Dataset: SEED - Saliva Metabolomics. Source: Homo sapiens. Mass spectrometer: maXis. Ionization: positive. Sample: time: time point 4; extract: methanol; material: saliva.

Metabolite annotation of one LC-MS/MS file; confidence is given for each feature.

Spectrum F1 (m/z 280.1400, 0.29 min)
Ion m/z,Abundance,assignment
84.0816,20,C5H10N+
97.0293,9,C5H5O2+
100.0763,11,C5H10NO+
101.0604,17,
112.0762,29,C6H10NO+
130.0867,21,C6H12NO2+
136.0761,6,
140.0715,5,C7H10NO2+
142.0869,27,C7H12NO2+
164.0719,5,
178.0873,6,
184.0976,5,C9H14NO3+ loss of C2H8O4
196.0977,22,C10H14NO3+ loss of CH8O4
208.0977,13,C11H14NO3+ loss of H8O4
226.1078,13,C11H16NO4+ loss of 3 H2O
244.1190,35,C11H18NO5+ loss of 2 H2O
262.1291,100,C11H20NO6+ loss of H2O
263.1331,8,
ID: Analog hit: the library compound | CC(CO)NC(C=O)C(O)C(O)C(O)CO | [M+H]+ | delta +42.0106 | +C2H2O. So [M+H]+ of C11H21NO7. The scaffold is a hypothesis.

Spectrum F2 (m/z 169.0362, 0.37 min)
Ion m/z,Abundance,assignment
69.0093,10,C2HN2O+
70.0408,14,
95.0364,3,
96.0199,71,C3H2N3O+ loss of C2H3NO2
98.0351,19,C3H4N3O+ loss of C2HNO2
109.0042,3,
109.0756,3,
123.0295,5,C4H3N4O+ loss of CH2O2
123.0541,3,
124.0152,30,C4H2N3O2+ loss of CH3NO
126.0304,47,C4H4N3O2+ loss of HNCO
127.0327,3,
141.0410,100,C4H5N4O2+ loss of CO
142.0432,4,
151.0258,14,C5H3N4O2+ loss of H2O
152.0097,94,
153.0110,2,
169.0365,56,C5H5N4O3+ precursor
ID: Neutral formula C5H4N4O3 ([M+H]+); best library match Uric acid, SMILES O=c1[nH]c(=O)c2[nH]c(=O)[nH]c2[nH]1.

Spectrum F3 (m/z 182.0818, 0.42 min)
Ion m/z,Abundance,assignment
77.0400,4,C6H5+ phenyl
91.0549,100,C7H7+ benzyl/tropylium
92.0580,3,
95.0497,35,C6H7O+ loss of C3H5NO2
103.0540,4,C8H7+ loss of CH5NO3
105.0460,2,
107.0498,16,C7H7O+ hydroxybenzyl
109.0661,3,C7H9O+ loss of C2H3NO2
118.0659,6,C8H8N+ loss of CH2O2 + H2O
119.0496,47,C8H7O+ loss of CH5NO2
120.0531,4,
123.0451,38,C7H7O2+ loss of C2H5NO
136.0761,47,C8H10NO+ tyrosine immonium
137.0786,3,
147.0444,5,C9H7O2+ loss of H2O + NH3
ID: Level 2: Tyrosine | C9H11NO3 | [M+H]+ | NC(Cc1ccc(O)cc1)C(=O)O

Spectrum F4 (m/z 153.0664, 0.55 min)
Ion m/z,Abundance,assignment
67.0422,7,
70.0654,5,
78.0351,16,C5H4N+ loss of C2H5NO2
80.0505,10,C5H6N+ loss of C2H3NO2
82.0656,7,C5H8N+ loss of C2HNO2
92.0504,20,C6H6N+ loss of CH3NO2
95.0128,6,
96.0457,6,
108.0451,62,C6H6NO+ loss of CH3NO
108.0676,3,
109.0521,5,
110.0604,49,C6H8NO+ loss of HNCO
122.0251,10,C6H4NO2+ loss of CH5N
126.0561,19,
135.0324,4,
135.0571,4,C7H7N2O+ loss of H2O
136.0396,28,C7H6NO2+ loss of NH3
153.0671,100,C7H9N2O2+ precursor
ID: [M+H]+ of C7H8N2O2. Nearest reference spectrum N1-Methyl-2-pyridone-5-carboxamide, Cn1cc(C(=N)O)ccc1=O; the fit is partial, so an isomer is as likely. Class: Pyridines and derivatives.

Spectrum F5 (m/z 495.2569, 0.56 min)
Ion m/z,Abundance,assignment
70.0657,7,C4H8N+
126.0554,5,C6H8NO2+
127.0869,63,C6H11N2O+
128.0900,6,
147.0772,10,C5H11N2O3+
155.0822,100,C7H11N2O2+
156.0848,9,
195.1140,6,C10H15N2O2+
224.1405,3,
244.1296,66,C10H18N3O4+
245.1339,8,
252.1344,19,C12H18N3O3+
253.1380,4,
341.1826,84,
342.1846,18,
349.1874,4,
438.2368,4,
495.2556,8,C22H35N6O7+ precursor
ID: C22H35N6O7+; most likely C22H34N6O7 as [M+H]+. No structure assigned. Class: Polypeptides. (p = 1.00).
Structure candidates for C22H34N6O7 [M+H]+, most likely first: NCC(=O)N1CCCC1C(=O)N1CCCC1C(=O)N1CCCC1C(=O)NC(CCC(N)=O)C(=O)O (in silico): 0.23; something else: 0.77

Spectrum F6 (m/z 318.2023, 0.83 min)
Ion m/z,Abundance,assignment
69.0711,4,
70.0667,5,C4H8N+
72.0823,28,C4H10N+
86.0975,100,C5H12N+
87.1007,8,
110.0727,11,C5H8N3+
129.1029,7,
130.0479,5,
136.9326,10,
143.1199,7,C7H15N2O+
154.9391,4,
172.9530,4,
185.1657,83,C10H21N2O+
186.1714,4,
213.1628,7,C11H21N2O2+
219.1340,11,C9H19N2O4+ loss of C5H9NO
228.9790,9,
246.9896,8,
ID: C14H28N3O5+; most likely C14H27N3O5 as [M+H]+. No structure assigned. (p = 0.98)

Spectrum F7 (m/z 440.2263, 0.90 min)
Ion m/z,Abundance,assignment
70.0665,6,C4H8N+
112.0880,6,C5H10N3+
115.0867,7,C5H11N2O+
116.0717,26,C5H10NO2+
155.0817,4,C7H11N2O2+
173.0931,58,C7H13N2O3+
174.0952,4,
181.0980,5,C9H13N2O2+
209.0923,19,C10H13N2O3+
226.1194,6,C10H16N3O3+
240.1451,18,
251.1136,7,
268.1411,33,C11H18N5O3+
269.1430,4,
297.1670,5,C12H21N6O3+
325.1584,4,
343.1726,9,C13H23N6O5+ loss of C5H7NO
440.2253,100,C18H30N7O6+ precursor
ID: C18H30N7O6+; most likely C18H29N7O6 as [M+H]+. No structure assigned. Class: Polypeptides. (p = 0.97).
Structure candidates for C18H29N7O6 [M+H]+, most likely first: N=C(N)NCCCC(NC(=O)C1CCC(=O)N1)C(=O)NCC(=O)N1CCCC1C(=O)O (in silico): 0.21; something else: 0.79

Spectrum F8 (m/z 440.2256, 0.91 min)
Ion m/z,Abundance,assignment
70.0659,6,C4H8N+
112.0871,10,C5H10N3+
115.0875,6,C5H11N2O+
116.0704,16,C5H10NO2+
127.0866,4,C6H11N2O+
129.0662,4,C5H9N2O2+
173.0928,55,C7H13N2O3+
174.0970,6,
181.0960,8,
209.0920,16,C10H13N2O3+
226.1207,5,C10H16N3O3+
240.1468,16,
251.1144,8,C11H15N4O3+
268.1398,31,
269.1419,4,
325.1613,5,C13H21N6O4+
343.1710,9,C13H23N6O5+ loss of C5H7NO
440.2248,100,C18H30N7O6+ precursor
ID: C18H30N7O6+; most likely C18H29N7O6 as [M+H]+. No structure assigned. Class: Polypeptides. (p = 0.98).
Structure candidates for C18H29N7O6 [M+H]+, most likely first: N=C(N)NCCCC(NC(=O)C1CCC(=O)N1)C(=O)NCC(=O)N1CCCC1C(=O)O (in silico): 0.21; something else: 0.79

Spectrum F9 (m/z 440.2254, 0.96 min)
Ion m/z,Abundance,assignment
70.0659,5,C4H8N+
112.0877,8,C5H10N3+
115.0875,5,C5H11N2O+
116.0712,23,C5H10NO2+
173.0924,53,C7H13N2O3+
174.0950,6,
181.0988,6,C9H13N2O2+
209.0932,16,C10H13N2O3+
226.1199,5,C10H16N3O3+
240.1454,16,
251.1150,7,C11H15N4O3+
268.1409,26,C11H18N5O3+
269.1415,4,
297.1675,5,C12H21N6O3+
312.1680,5,C13H22N5O4+
325.1633,4,
343.1730,7,C13H23N6O5+ loss of C5H7NO
440.2257,100,C18H30N7O6+ precursor
ID: C18H30N7O6+; most likely C18H29N7O6 as [M+H]+. No structure assigned. Class: Polypeptides. (p = 0.98).
Structure candidates for C18H29N7O6 [M+H]+, most likely first: N=C(N)NCCCC(NC(=O)C1CCC(=O)N1)C(=O)NCC(=O)N1CCCC1C(=O)O (in silico): 0.21; something else: 0.79

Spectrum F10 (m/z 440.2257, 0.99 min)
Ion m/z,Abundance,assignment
70.0660,6,C4H8N+
112.0875,10,C5H10N3+
115.0867,5,C5H11N2O+
116.0714,31,C5H10NO2+
152.0823,5,C7H10N3O+
173.0927,57,C7H13N2O3+
174.0953,4,
181.0984,6,C9H13N2O2+
209.0921,16,C10H13N2O3+
240.1465,19,
251.1149,8,C11H15N4O3+
268.1408,30,C11H18N5O3+
269.1428,5,
297.1682,4,
312.1666,4,
325.1648,4,
343.1744,9,C13H23N6O5+ loss of C5H7NO
440.2259,100,C18H30N7O6+ precursor
ID: C18H30N7O6+; most likely C18H29N7O6 as [M+H]+. No structure assigned. Class: Polypeptides. (p = 0.98).
Structure candidates for C18H29N7O6 [M+H]+, most likely first: N=C(N)NCCCC(NC(=O)C1CCC(=O)N1)C(=O)NCC(=O)N1CCCC1C(=O)O (in silico): 0.21; something else: 0.79

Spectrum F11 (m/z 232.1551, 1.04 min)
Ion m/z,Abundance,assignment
70.0661,6,C4H8N+
84.0826,8,C5H10N+
85.0294,100,C4H5O2+
86.0333,5,
93.0445,7,
99.0195,5,
110.0715,13,
120.0797,7,
135.0238,5,
136.0764,6,C8H10NO+ loss of C3H12O3
144.1021,17,C7H14NO2+ loss of C4H8O2
159.0935,9,
164.9885,6,
ID: The ion is C11H22NO4+. Class: Fatty Acyls. (p = 1.00)

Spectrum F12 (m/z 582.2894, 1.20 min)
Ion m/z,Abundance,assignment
127.0878,13,C6H11N2O+
155.0824,39,C7H11N2O2+
213.1241,100,C10H17N2O3+
214.1282,13,
216.0992,19,
252.1348,19,C12H18N3O3+
273.1215,23,
310.1773,94,
311.1349,28,
311.1798,14,
312.1357,8,
335.1363,8,
353.1473,11,C15H21N4O6+
367.1973,44,
368.2008,12,
370.1738,13,
467.2250,16,C20H31N6O7+
582.2891,23,C25H40N7O9+ precursor
ID: C25H40N7O9+; most likely C25H39N7O9 as [M+H]+. No structure assigned. (p = 0.94).
Structure candidates for C25H39N7O9 [M+H]+, most likely first: NC(=O)CCC(NC(=O)C(N)CO)C(=O)NCC(=O)N1CCCC1C(=O)N1CCCC1C(=O)N1CCCC1C(=O)O (in silico): 0.22; something else: 0.78

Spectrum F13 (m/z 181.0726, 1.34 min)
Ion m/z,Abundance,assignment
67.0305,5,C3H3N2+
69.0458,4,C3H5N2+
83.0618,11,C4H7N2+ loss of C3H2N2O2
94.0402,3,
96.0566,4,
108.0561,23,C5H6N3+ loss of C2H3NO2
109.0414,4,C5H5N2O+ loss of C2H4N2O
110.0716,41,C5H8N3+ loss of C2HNO2
113.0352,12,C4H5N2O2+ loss of C3H4N2
122.0595,30,
123.0432,23,
135.0669,19,C6H7N4+ loss of CH2O2
137.0826,19,C6H9N4+ loss of CO2
138.0669,100,C6H8N3O+ loss of HNCO
139.0688,6,
148.0379,3,
163.0623,47,C7H7N4O+ loss of H2O
181.0724,75,C7H9N4O2+ precursor
ID: Level 2: Theobromine | C7H8N4O2 | [M+H]+ | Cn1cnc2c1c(=O)[nH]c(=O)n2C Isomers are not excluded. (Organoheterocyclic compounds / Imidazopyrimidines)

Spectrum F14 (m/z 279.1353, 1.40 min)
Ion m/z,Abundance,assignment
70.0658,4,C4H8N+
91.0549,18,C7H7+
93.0453,2,
100.0761,5,
110.0705,3,
116.0706,24,C5H10NO2+
117.0756,3,
119.0505,15,C8H7O+
120.0522,4,
120.0824,8,C8H10N+
131.0020,3,
136.0765,100,C8H10NO+
137.0784,8,
152.0837,2,
181.0736,6,
ID: [M+H]+ of C14H18N2O4. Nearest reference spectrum tyrosyl-proline, NC(Cc1ccc(O)cc1)C(=O)N1CCCC1C(=O)O; the fit is partial, so an isomer is as likely. Compound class: Organic acids and derivatives / Carboxylic acids and derivatives.

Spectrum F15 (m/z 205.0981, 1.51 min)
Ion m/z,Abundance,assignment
91.0533,3,C7H7+
115.0545,17,C9H7+ loss of C2H6N2O2
117.0589,8,
118.0657,100,C8H8N+ loss of C3H5NO2
119.0696,7,
130.0663,13,C9H8N+ indolylmethyl (quinolinium)
132.0818,24,C9H10N+ loss of C2H3NO2
142.0662,21,C10H8N+ loss of CH5NO2
143.0738,39,
144.0814,36,C10H10N+ loss of CH3NO2
145.0842,2,
146.0609,76,C9H8NO+ loss of C2H5NO
147.0641,8,
155.0607,4,
159.0919,13,C10H11N2+ tryptophan immonium
160.0763,2,
170.0607,17,C11H8NO+ loss of H2O + NH3
188.0710,11,C11H10NO2+ loss of NH3
ID: Tryptophan, C11H12N2O2, [M+H]+, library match (level 2). SMILES [nH]1cc(CC(N)C(=O)O)c2ccccc12. Compound class: Organoheterocyclic compounds > Indoles and derivatives.

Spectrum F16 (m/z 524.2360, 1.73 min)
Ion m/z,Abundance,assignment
86.0974,16,C5H12N+
133.0614,16,C4H9N2O3+
136.0764,100,C8H10NO+
137.0796,9,
171.0410,3,
185.0564,5,C7H9N2O4+
213.0516,10,C8H9N2O5+
230.0783,8,C8H12N3O5+
231.0620,20,C8H11N2O6+
233.0930,4,
248.0886,25,C8H14N3O6+
249.1604,41,C14H21N2O2+
250.1641,7,
251.1032,8,C12H15N2O4+
277.1558,7,C15H21N2O3+
279.0980,12,C13H15N2O5+
392.1815,6,
411.1505,5,C17H23N4O8+
ID: C23H34N5O9+; most likely C23H33N5O9 as [M+H]+. No structure assigned. Class: Polypeptides. (p = 1.00)

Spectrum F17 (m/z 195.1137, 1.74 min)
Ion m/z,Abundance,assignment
70.0656,40,C4H8N+
98.0609,100,C5H8NO+ loss of C5H7NO
102.9494,4,
107.0493,9,C7H7O+ loss of C3H8N2O
108.0545,3,
116.9664,4,
131.0008,3,
135.0448,11,C8H7O2+ loss of C2H8N2
136.0489,5,
138.0670,4,
146.9765,3,
164.9837,3,
195.1135,76,C10H15N2O2+ precursor
ID: The ion is C10H15N2O2+. (p = 1.00)

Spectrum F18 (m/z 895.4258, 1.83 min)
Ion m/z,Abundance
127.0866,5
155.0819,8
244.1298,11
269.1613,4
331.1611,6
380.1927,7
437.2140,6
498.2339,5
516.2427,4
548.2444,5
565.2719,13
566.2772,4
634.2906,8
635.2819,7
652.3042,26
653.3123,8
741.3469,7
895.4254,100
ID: No annotation.

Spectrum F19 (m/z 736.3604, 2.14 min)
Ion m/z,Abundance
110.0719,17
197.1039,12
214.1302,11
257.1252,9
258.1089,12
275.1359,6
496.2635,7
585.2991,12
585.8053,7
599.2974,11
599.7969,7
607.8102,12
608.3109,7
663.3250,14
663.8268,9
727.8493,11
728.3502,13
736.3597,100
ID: No annotation.

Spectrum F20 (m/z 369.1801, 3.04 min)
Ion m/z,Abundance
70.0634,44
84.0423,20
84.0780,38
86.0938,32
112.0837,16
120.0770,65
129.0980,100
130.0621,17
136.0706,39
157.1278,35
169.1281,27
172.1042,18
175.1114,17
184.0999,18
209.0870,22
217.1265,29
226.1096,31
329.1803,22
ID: Unknown.

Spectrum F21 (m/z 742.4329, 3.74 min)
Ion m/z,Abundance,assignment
183.1495,36,C10H19N2O+
187.1078,11,C8H15N2O3+
211.1445,100,C11H19N2O2+
212.1477,13,
213.1599,12,C11H21N2O2+
215.1035,10,
282.2179,13,
310.2127,91,
311.2160,17,
312.1557,46,
423.2960,20,
425.2391,52,
426.2422,13,
524.3074,45,
525.3102,16,
528.3384,43,
529.3411,15,
637.3904,13,
ID: C34H60N7O11+; most likely C34H59N7O11 as [M+H]+. No structure assigned. (p = 0.96)

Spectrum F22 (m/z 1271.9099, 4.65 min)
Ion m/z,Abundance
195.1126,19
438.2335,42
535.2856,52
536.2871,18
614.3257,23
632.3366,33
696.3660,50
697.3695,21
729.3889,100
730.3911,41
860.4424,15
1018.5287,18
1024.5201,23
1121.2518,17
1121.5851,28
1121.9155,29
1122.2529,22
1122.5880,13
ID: No confident match or formula.

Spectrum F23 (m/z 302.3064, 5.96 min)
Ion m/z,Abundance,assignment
88.0767,9,
89.0765,3,
102.0918,4,
106.0871,9,
135.1168,3,C10H15+
258.2809,6,C16H36NO+ loss of C2H4O
284.2981,12,C18H38NO+ loss of H2O
302.3061,100,C18H40NO2+ precursor
ID: The ion is C18H40NO2+. (p = 1.00)

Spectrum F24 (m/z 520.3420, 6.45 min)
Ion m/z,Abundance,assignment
86.0974,6,C5H12N+
104.1080,25,C5H14NO+
125.0007,7,C2H6O4P+
184.0746,100,C5H15NO4P+
185.0778,6,
258.1122,2,
337.2749,3,
502.3305,4,
520.3411,12,C26H51NO7P+ precursor
ID: Fragments are those of a lysophosphatidylcholine. Mass fits LPC 18:2, C26H50NO7P, as [M+H]+.

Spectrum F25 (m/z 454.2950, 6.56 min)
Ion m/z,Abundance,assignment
85.1026,3,
95.0873,3,
98.9856,3,
123.1184,2,
155.0117,5,C3H8O5P+
239.2382,3,
255.2346,3,
282.2814,15,C18H36NO+
283.2848,3,
312.2904,3,
313.2759,100,C19H37O3+
314.2808,29,
315.2828,3,
ID: lysophosphatidylethanolamine; LPE 16:0; C21H44NO7P; [M+H]+.

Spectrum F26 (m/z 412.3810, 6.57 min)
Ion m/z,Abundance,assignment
95.0862,3,
102.0917,10,C5H12NO+
119.0867,3,
123.1126,3,
128.1070,3,
255.2334,75,C16H31O2+
256.2352,18,
257.2362,3,
272.2605,14,C16H34NO2+
273.2633,3,
312.2914,100,C19H38NO2+
313.2957,15,
314.2964,5,
356.3177,3,
412.3790,42,C25H50NO3+ precursor
ID: C25H50NO3+; most likely C25H49NO3 as [M+H]+. No structure assigned. Class: Fatty Acyls. (p = 0.92).
Structure candidates for C25H49NO3 [M+H]+, most likely first: CCCCCCCCCCCCCC(=O)OCCN1C(C)(C)CC(O)CC1(C)C (in silico): 0.20; something else: 0.80

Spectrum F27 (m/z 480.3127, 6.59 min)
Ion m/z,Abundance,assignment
83.0885,4,
95.0870,5,C7H11+
97.1025,4,C7H13+
135.1198,10,
139.1136,3,
149.1334,7,C11H17+
163.1519,4,
247.2438,4,
308.2967,20,C20H38NO+
309.2990,3,
310.3146,12,C20H40NO+
311.3145,4,
337.2804,3,
339.2910,100,C21H39O3+
340.2945,21,
341.2977,4,
ID: Lipid: LPE 18:1 (C23H46NO7P, [M+H]+). The chain is known only by its carbons and double bonds.

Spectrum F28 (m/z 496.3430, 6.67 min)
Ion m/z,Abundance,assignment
86.0982,7,C5H12N+
104.1082,27,C5H14NO+
125.0011,8,C2H6O4P+
184.0751,100,
185.0773,7,
313.2767,4,C19H37O3+
478.3336,4,C24H49NO6P+ loss of H2O
496.3424,11,C24H51NO7P+ precursor
ID: Lipid: LPC 16:0 (C24H50NO7P, [M+H]+). Branching and the place of the chain on the backbone are not determined.

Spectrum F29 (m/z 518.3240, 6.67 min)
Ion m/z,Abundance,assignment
86.0603,4,
86.0971,4,C5H12N+
104.1082,43,C5H14NO+
135.0055,6,
146.9819,25,C2H5NaO4P+
176.9949,4,
184.0758,32,
313.2755,26,C19H37O3+
314.2837,4,
459.2515,100,C21H41NaO7P+ loss of C3H9N
460.2547,33,
518.3290,14,C24H50NNaO7P+ precursor
ID: Tentative: LPC 16:0 (C24H50NO7P, [M+Na]+).

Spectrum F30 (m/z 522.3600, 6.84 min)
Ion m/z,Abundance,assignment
86.0953,3,
104.1086,24,C5H14NO+
105.1121,3,
125.0019,5,C2H6O4P+
184.0751,100,
185.0794,6,
258.1172,3,
339.2928,4,C21H39O3+
504.3463,5,C26H51NO6P+ loss of H2O
522.3598,17,C26H53NO7P+ precursor
ID: LPC 18:1, C26H52NO7P, [M+H]+; lysophosphatidylcholine by its class-specific fragments.

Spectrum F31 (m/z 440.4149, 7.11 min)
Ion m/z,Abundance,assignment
81.0727,3,
102.0932,11,C5H12NO+
123.1188,7,C9H15+
184.0762,2,
184.1712,2,
282.2859,2,
283.2664,56,C18H35O2+
284.2696,17,
300.2927,10,C18H38NO2+
301.2935,4,
340.3248,100,C21H42NO2+
341.3293,17,
342.3331,3,
362.2733,2,
440.4134,41,C27H54NO3+ precursor
ID: C27H54NO3+; most likely C27H53NO3 as [M+H]+. No structure assigned. Class: Fatty Acyls. (p = 0.97).
Structure candidates for C27H53NO3 [M+H]+, most likely first: CCCCCCCCCCCCCCCC(=O)OCCN1C(C)(C)CC(O)CC1(C)C (in silico): 0.21; something else: 0.79

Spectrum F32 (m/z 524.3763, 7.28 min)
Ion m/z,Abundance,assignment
86.0979,3,C5H12N+
104.1089,19,C5H14NO+
125.0019,4,C2H6O4P+
184.0761,100,
185.0794,6,
258.1122,3,
341.3096,4,
506.3672,5,
507.3679,2,
524.3774,20,C26H55NO7P+ precursor
ID: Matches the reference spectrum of LPC 18:0: C26H54NO7P, ion [M+H]+.
